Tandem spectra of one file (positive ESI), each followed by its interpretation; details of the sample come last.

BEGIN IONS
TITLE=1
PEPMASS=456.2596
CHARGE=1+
84.0446 253 C4H6NO+
114.0551 499 C5H8NO2+
135.1172 88 C10H15+
142.0501 397 C6H8NO3+
160.0606 999 C6H10NO4+
175.1120 136 C12H15O+
179.1068 139 C11H15O2+
261.1855 122 C17H25O2+
265.1794 153 C16H25O3+
456.2594 558 C23H38NO8+ (precursor)
END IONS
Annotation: Ion formula probably C23H38NO8+. Confidence 0.88. Elutes at 297 s.

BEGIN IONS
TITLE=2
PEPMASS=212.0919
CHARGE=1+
82.0654 112 C5H8N+
85.0286 164 C4H5O2+
120.0809 260 C8H10N+ (C2H4O4 lost)
126.1279 90
141.1391 110
148.0759 559 C9H10NO+ (CH2O2 + H2O lost)
166.0864 624 C9H12NO2+ (CH2O2 lost)
194.0814 999 C10H12NO3+ (H2O lost)
194.1534 107
212.0920 568 C10H14NO4+ (precursor)
END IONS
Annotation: Ion C10H14NO4+, likely [M+H]+ of C10H13NO4; structure open. Confidence 0.71. Elutes at 298 s.

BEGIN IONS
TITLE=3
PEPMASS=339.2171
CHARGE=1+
81.0702 262 C6H9+
93.0701 923 C7H9+
105.0700 263 C8H9+
107.0857 533 C8H11+
111.0806 922 C7H11O+
121.1013 999
123.1170 399 C9H15+
147.1170 685 C11H15+
165.1277 882 C11H17O+
183.1382 469 C11H19O2+
END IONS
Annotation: Composition C19H31O5+; not identified further. Confidence 1.00. Elutes at 298 s.

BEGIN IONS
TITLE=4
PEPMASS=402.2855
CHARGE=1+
93.0700 450 C7H9+
105.0700 134 C8H9+
107.0856 291 C8H11+
111.0806 428 C7H11O+
121.1013 716
123.1169 213 C9H15+
147.1170 423 C11H15+
153.1276 203 C10H17O+
165.1276 803 C11H17O+
183.1382 999 C11H19O2+
END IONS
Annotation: Ion C21H40NO6+, likely [M+NH4]+ of C21H36O6; structure open. Confidence 0.97. Elutes at 298 s.
Chance of each structure for C21H36O6 [M+NH4]+: CCC1C(O)CC2(OC1C)OC(C(C)C=CCCC(=O)O)C(C)C(O)C2C (in silico), p=12%; CC(=O)C(O)C=C(C)CCCC(C)C(O)C(C)C(=O)C(C)(C)C(O)CC=O, p=6%; not listed, p=82%

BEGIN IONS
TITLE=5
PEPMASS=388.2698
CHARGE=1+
97.0650 140 C6H9O+
109.0649 160 C7H9O+
153.0913 147 C9H13O2+
179.1069 399 C11H15O2+
203.1069 159 C13H15O2+
271.1696 309 C18H23O2+
277.1796 168 C17H25O3+
289.1801 705 C18H25O3+ (C2H13NO3 lost)
307.1907 999 C18H27O4+ (C2H11NO2 lost)
325.2011 778 C18H29O5+ (C2H9NO lost)
END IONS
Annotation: Ion C20H38NO6+, likely [M+NH4]+ of C20H34O6; structure open. Confidence 0.90. Elutes at 299 s.

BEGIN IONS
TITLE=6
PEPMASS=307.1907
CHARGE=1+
81.0701 797 C6H9+
123.0806 554 C8H11O+
137.0962 565
151.0755 499 C9H11O2+
161.0963 550 C11H13O+
165.0914 524 C10H13O2+
166.0990 877 C10H14O2+•
179.1070 918 C11H15O2+
247.1696 475 C16H23O2+ (C2H4O2 lost)
307.1906 999 C18H27O4+ (precursor)
END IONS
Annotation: Composition C18H27O4+; not identified further. Confidence 0.98. May be an in-source fragment of scan 5. Elutes at 301 s.

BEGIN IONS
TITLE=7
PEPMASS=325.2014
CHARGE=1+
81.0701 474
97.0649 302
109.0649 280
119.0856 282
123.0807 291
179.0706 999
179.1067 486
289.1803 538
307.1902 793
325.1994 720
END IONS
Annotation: No confident match or formula. Elutes at 302 s.

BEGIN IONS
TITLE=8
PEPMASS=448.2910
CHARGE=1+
97.0649 172 C6H9O+
109.0650 245 C7H9O+
129.0910 133 C7H13O2+
145.0861 999 C7H13O3+
207.1018 201 C12H15O3+
223.1329 130 C13H19O3+
241.1438 283 C13H21O4+
265.1802 256
335.1857 725 C19H27O5+
353.1966 400 C19H29O6+ (C3H13NO2 lost)
END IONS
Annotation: Ion C22H42NO8+, likely [M+NH4]+ of C22H38O8; structure open. Confidence 0.95. Elutes at 303 s.

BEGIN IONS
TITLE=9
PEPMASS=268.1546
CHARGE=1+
79.0544 45 C6H7+
81.0700 56 C6H9+
84.0445 357 C4H6NO+
93.0699 168 C7H9+
114.0550 632 C5H8NO2+
121.1011 999
130.0499 328 C5H8NO3+
139.1117 239 C9H15O+
142.0499 829 C6H8NO3+
268.1543 509 C14H22NO4+ (precursor)
END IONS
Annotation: Composition C14H22NO4+; not identified further. Confidence 1.00. Elutes at 304 s.

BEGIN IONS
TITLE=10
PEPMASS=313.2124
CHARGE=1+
81.0700 46 C6H9+
84.0445 240 C4H6NO+
93.0699 129 C7H9+
114.0550 440 C5H8NO2+
121.1011 999
130.0499 326 C5H8NO3+
139.1117 279 C9H15O+
142.0499 758 C6H8NO3+
250.1437 52 C14H20NO3+ (C2H9NO lost)
268.1544 770 C14H22NO4+ (C2H7N lost)
END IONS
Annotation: Composition C16H29N2O4+; not identified further. Confidence 0.94. Elutes at 304 s.

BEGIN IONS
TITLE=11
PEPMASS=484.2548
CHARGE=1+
84.0447 215
93.0700 999 C7H9+
97.0649 162 C6H9O+
111.0806 347 C7H11O+
121.1013 386
130.0500 504
148.0606 556
149.0964 163 C10H13O+
171.1021 172 C9H15O3+
484.2540 383 C24H38NO9+ (precursor)
END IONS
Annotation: Composition C24H38NO9+; not identified further. Confidence 0.90. Elutes at 305 s.

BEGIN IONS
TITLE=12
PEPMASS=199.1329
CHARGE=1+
79.0544 95 C6H7+
81.0700 424 C6H9+
93.0699 107 C7H9+
95.0855 135 C7H11+
101.0597 592 C5H9O2+ (C6H10O lost)
113.0597 999 C6H9O2+ (C5H10O lost)
121.1011 217
139.1117 239 C9H15O+ (C2H4O2 lost)
145.1011 258 C11H13+ (3 H2O lost)
163.1117 170 C11H15O+ (2 H2O lost)
END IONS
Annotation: Composition C11H19O3+; not identified further. Confidence 0.99. Elutes at 306 s.

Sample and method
Acquired on: Q Exactive
Material: 7'-COOH-L-NGG
Run type: standard
Method: Q Exactive
Project: 220420 PcuspJA EnvMetabOrbi
Keywords: Ocean
Repository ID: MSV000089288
